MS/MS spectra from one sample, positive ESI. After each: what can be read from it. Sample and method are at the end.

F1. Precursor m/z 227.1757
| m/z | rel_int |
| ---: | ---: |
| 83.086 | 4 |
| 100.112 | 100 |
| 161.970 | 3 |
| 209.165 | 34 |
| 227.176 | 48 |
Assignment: The ion is C12H23N2O2+. RT 782 s.
Fragment ions: 227.176: precursor | 209.165: C12H21N2O+ loss of H2O | 100.112: C6H14N+ | 83.086: C6H11+

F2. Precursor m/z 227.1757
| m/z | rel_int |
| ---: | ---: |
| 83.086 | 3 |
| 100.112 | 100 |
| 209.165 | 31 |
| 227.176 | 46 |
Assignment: The ion is C12H23N2O2+. RT 707 s.
Fragment ions: 227.176: precursor | 209.165: C12H21N2O+ loss of H2O | 100.112: C6H14N+

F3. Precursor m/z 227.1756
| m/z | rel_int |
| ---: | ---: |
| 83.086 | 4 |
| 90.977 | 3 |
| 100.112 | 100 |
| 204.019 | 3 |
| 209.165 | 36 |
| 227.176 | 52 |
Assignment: The ion is C12H23N2O2+. RT 728 s.
Fragment ions: 227.176: precursor | 209.165: C12H21N2O+ loss of H2O | 100.112: C6H14N+

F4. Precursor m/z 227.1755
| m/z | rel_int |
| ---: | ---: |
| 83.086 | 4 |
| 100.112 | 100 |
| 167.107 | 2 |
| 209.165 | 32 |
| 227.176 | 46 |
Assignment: The ion is C12H23N2O2+. RT 809 s.
Fragment ions: 227.176: precursor | 209.165: C12H21N2O+ loss of H2O | 100.112: C6H14N+

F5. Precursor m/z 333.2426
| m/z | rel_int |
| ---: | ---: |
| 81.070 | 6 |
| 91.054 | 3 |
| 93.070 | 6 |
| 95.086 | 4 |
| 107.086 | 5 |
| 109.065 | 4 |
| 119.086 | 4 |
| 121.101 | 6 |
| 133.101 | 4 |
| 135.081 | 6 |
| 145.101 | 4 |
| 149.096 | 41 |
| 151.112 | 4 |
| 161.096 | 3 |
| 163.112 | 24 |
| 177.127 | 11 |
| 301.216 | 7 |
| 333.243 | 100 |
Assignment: Level 3: related to the [M+H]+ ion of 7-ethenyl-1,4a,7-trimethyl-3,4,6,8,8a,9,10,10a-octahydro-2H-phenanthrene-1-carboxylic acid, C=CC1(C)CC=C2C(CCC3C(C)(C(=O)O)CCCC23C)C1, with +CH2O (+30.0106 Da). That gives C21H32O3 ([M+H]+). The formula is firmer than the structure. RT 668 s.
Fragment ions: 333.243: precursor | 177.127: C12H17O+ | 163.112: C11H15O+ | 161.096: C11H13O+ | 151.112: C10H15O+ | 149.096: C10H13O+ | 145.101: C11H13+ | 135.081: C9H11O+ | 133.101: C10H13+ | 121.101: C9H13+ | 119.086: C9H11+ | 107.086: C8H11+ | 95.086: C7H11+ | 93.070: C7H9+ | 81.070: C6H9+

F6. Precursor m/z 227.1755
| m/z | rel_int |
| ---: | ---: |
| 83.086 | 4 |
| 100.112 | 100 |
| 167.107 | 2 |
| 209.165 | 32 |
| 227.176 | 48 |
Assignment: The ion is C12H23N2O2+. RT 814 s.
Fragment ions: 227.176: precursor | 209.165: C12H21N2O+ loss of H2O | 100.112: C6H14N+ | 83.086: C6H11+

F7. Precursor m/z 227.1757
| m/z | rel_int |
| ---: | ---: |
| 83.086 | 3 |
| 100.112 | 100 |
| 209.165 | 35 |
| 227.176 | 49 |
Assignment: The ion is C12H23N2O2+. RT 787 s.
Fragment ions: 227.176: precursor | 209.165: C12H21N2O+ loss of H2O | 100.112: C6H14N+

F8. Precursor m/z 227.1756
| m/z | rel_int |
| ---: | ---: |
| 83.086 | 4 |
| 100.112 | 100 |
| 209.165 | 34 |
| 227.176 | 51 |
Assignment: The ion is C12H23N2O2+. RT 718 s.
Fragment ions: 227.176: precursor | 209.165: C12H21N2O+ loss of H2O | 100.112: C6H14N+

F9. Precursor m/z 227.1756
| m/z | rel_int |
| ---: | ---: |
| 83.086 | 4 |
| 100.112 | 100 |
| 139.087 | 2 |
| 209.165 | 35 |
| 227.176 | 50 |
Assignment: The ion is C12H23N2O2+. RT 662 s.
Fragment ions: 227.176: precursor | 209.165: C12H21N2O+ loss of H2O | 100.112: C6H14N+

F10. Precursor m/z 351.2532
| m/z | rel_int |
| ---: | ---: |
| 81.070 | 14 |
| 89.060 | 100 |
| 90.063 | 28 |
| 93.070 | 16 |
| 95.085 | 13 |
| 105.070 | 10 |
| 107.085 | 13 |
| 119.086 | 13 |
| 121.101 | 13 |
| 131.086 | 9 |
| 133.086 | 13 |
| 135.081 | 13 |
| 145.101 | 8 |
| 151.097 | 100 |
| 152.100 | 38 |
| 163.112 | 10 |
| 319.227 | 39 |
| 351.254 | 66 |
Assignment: C21H35O4+; most likely C21H34O4 as [M+H]+. No structure assigned. RT 656 s.
Fragment ions: 351.254: precursor | 319.227: C20H31O3+ loss of CH4O | 163.112: C11H15O+ | 151.097: C6H15O4+ | 145.101: C11H13+ | 135.081: C9H11O+ | 131.086: C10H11+ | 121.101: C9H13+ | 119.086: C9H11+ | 107.085: C8H11+ | 105.070: C8H9+ | 95.085: C7H11+ | 93.070: C7H9+ | 81.070: C6H9+

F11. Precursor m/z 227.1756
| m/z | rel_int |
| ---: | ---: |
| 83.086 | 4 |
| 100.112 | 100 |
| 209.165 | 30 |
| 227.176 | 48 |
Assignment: The ion is C12H23N2O2+. RT 700 s.
Fragment ions: 227.176: precursor | 209.165: C12H21N2O+ loss of H2O | 100.112: C6H14N+ | 83.086: C6H11+

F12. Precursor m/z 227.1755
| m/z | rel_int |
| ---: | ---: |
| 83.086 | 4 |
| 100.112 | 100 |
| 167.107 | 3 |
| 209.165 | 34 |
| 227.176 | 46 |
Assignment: The ion is C12H23N2O2+. RT 830 s.
Fragment ions: 227.176: precursor | 209.165: C12H21N2O+ loss of H2O | 100.112: C6H14N+

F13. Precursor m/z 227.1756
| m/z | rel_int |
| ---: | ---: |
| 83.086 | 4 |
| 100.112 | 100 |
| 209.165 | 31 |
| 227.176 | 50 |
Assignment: The ion is C12H23N2O2+. RT 673 s.
Fragment ions: 227.176: precursor | 209.165: C12H21N2O+ loss of H2O | 100.112: C6H14N+ | 83.086: C6H11+

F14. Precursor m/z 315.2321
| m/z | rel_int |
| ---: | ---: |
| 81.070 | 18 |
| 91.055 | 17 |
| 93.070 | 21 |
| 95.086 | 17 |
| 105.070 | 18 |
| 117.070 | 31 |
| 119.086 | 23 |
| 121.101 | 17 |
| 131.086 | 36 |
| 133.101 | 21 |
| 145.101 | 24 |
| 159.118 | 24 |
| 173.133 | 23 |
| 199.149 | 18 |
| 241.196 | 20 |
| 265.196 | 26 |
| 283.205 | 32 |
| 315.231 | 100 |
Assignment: The ion is C21H31O2+. RT 652 s.
Fragment ions: 315.231: precursor | 283.205: C20H27O+ loss of CH4O | 265.196: C20H25+ loss of CH6O2 | 241.196: C18H25+ loss of C3H6O2 | 199.149: C15H19+ | 173.133: C13H17+ | 159.118: C12H15+ | 145.101: C11H13+ | 133.101: C10H13+ | 131.086: C10H11+ | 121.101: C9H13+ | 119.086: C9H11+ | 117.070: C9H9+ | 105.070: C8H9+ | 95.086: C7H11+ | 93.070: C7H9+ | 91.055: C7H7+ | 81.070: C6H9+

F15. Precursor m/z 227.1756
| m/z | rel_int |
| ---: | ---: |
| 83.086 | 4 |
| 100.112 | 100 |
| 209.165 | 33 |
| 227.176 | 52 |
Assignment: The ion is C12H23N2O2+. RT 695 s.
Fragment ions: 227.176: precursor | 209.165: C12H21N2O+ loss of H2O | 100.112: C6H14N+ | 83.086: C6H11+

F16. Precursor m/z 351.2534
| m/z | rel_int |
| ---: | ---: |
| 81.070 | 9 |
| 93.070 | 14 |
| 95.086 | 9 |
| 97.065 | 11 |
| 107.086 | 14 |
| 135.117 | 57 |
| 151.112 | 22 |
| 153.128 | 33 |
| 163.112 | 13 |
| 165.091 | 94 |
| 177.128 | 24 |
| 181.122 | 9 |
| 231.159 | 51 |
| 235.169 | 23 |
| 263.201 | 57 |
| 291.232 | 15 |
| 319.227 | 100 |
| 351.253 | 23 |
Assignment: C21H35O4+; most likely C21H34O4 as [M+H]+. No structure assigned. RT 664 s.
Fragment ions: 351.253: precursor | 319.227: C20H31O3+ loss of CH4O | 291.232: C19H31O2+ loss of C2H4O2 | 263.201: C17H27O2+ loss of C4H8O2 | 235.169: C15H23O2+ | 231.159: C12H23O4+ | 181.122: C11H17O2+ | 177.128: C12H17O+ | 165.091: C10H13O2+ | 163.112: C11H15O+ | 153.128: C10H17O+ | 151.112: C10H15O+ | 135.117: C10H15+ | 107.086: C8H11+ | 97.065: C6H9O+ | 95.086: C7H11+ | 93.070: C7H9+ | 81.070: C6H9+

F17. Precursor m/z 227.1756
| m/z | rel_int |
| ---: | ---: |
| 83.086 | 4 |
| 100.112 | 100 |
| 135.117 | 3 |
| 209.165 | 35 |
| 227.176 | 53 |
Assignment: The ion is C12H23N2O2+. RT 684 s.
Fragment ions: 227.176: precursor | 209.165: C12H21N2O+ loss of H2O | 100.112: C6H14N+ | 83.086: C6H11+

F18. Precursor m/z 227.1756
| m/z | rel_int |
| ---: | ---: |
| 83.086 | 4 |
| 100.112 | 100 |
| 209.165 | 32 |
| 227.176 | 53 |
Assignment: The ion is C12H23N2O2+. RT 651 s.
Fragment ions: 227.176: precursor | 209.165: C12H21N2O+ loss of H2O | 100.112: C6H14N+

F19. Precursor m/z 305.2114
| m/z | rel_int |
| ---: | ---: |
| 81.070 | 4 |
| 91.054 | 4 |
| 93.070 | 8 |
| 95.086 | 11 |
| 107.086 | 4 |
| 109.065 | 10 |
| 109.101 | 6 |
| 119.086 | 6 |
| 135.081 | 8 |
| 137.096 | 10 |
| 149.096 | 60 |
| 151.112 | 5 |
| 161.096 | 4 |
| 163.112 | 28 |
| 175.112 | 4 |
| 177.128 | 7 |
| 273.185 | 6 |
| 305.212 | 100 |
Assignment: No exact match. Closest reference: FA 18:3;O ([M+H-H2O]+ 277.2162), shifted by +27.9949 (+CO). Ion formula C19H29O3+. The scaffold is a hypothesis. RT 650 s.
Fragment ions: 305.212: precursor | 177.128: C12H17O+ | 175.112: C12H15O+ | 163.112: C11H15O+ | 161.096: C11H13O+ | 151.112: C10H15O+ | 149.096: C10H13O+ | 137.096: C9H13O+ | 135.081: C9H11O+ | 119.086: C9H11+ | 109.101: C8H13+ | 109.065: C7H9O+ | 107.086: C8H11+ | 95.086: C7H11+ | 93.070: C7H9+ | 91.054: C7H7+ | 81.070: C6H9+

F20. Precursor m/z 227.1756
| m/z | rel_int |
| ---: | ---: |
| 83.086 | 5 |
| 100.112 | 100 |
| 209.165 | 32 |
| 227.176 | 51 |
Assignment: The ion is C12H23N2O2+. RT 712 s.
Fragment ions: 227.176: precursor | 209.165: C12H21N2O+ loss of H2O | 100.112: C6H14N+ | 83.086: C6H11+

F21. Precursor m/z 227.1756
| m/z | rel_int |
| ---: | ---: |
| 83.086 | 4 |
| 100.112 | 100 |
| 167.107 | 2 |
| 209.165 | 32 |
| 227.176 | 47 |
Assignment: The ion is C12H23N2O2+. RT 825 s.
Fragment ions: 227.176: precursor | 209.165: C12H21N2O+ loss of H2O | 100.112: C6H14N+

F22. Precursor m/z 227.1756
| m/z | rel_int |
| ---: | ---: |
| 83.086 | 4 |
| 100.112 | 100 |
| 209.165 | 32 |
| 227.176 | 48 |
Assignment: The ion is C12H23N2O2+. RT 798 s.
Fragment ions: 227.176: precursor | 209.165: C12H21N2O+ loss of H2O | 100.112: C6H14N+ | 83.086: C6H11+

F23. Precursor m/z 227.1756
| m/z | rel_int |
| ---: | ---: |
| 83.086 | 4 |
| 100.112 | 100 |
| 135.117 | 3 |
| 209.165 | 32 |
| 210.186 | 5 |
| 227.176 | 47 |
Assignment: The ion is C12H23N2O2+. RT 679 s.
Fragment ions: 227.176: precursor | 209.165: C12H21N2O+ loss of H2O | 100.112: C6H14N+ | 83.086: C6H11+

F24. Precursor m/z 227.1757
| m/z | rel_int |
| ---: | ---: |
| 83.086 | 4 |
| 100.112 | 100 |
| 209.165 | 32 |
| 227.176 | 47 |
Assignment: The ion is C12H23N2O2+. RT 793 s.
Fragment ions: 227.176: precursor | 209.165: C12H21N2O+ loss of H2O | 100.112: C6H14N+

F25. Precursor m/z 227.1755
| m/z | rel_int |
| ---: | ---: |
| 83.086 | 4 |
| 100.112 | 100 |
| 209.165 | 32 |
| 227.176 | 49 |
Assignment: The ion is C12H23N2O2+. RT 689 s.
Fragment ions: 227.176: precursor | 209.165: C12H21N2O+ loss of H2O | 100.112: C6H14N+

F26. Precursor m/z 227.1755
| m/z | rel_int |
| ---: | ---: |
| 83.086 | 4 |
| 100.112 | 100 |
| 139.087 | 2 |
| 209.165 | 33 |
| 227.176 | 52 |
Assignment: The ion is C12H23N2O2+. RT 668 s.
Fragment ions: 227.176: precursor | 209.165: C12H21N2O+ loss of H2O | 100.112: C6H14N+

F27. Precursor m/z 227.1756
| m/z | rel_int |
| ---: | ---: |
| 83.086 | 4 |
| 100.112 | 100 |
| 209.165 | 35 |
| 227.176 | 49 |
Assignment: The ion is C12H23N2O2+. RT 804 s.
Fragment ions: 227.176: precursor | 209.165: C12H21N2O+ loss of H2O | 100.112: C6H14N+

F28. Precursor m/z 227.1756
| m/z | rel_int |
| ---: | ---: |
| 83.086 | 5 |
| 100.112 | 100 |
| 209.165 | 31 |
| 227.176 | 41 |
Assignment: The ion is C12H23N2O2+. RT 723 s.
Fragment ions: 227.176: precursor | 209.165: C12H21N2O+ loss of H2O | 100.112: C6H14N+ | 83.086: C6H11+

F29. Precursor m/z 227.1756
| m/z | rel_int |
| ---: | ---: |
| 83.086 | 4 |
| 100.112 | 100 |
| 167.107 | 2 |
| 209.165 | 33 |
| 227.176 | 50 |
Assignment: The ion is C12H23N2O2+. RT 819 s.
Fragment ions: 227.176: precursor | 209.165: C12H21N2O+ loss of H2O | 100.112: C6H14N+

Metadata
Source given for the study: Ocean Environmental Samples
Instrument: Q Exactive
Method: Q Exactive
Project: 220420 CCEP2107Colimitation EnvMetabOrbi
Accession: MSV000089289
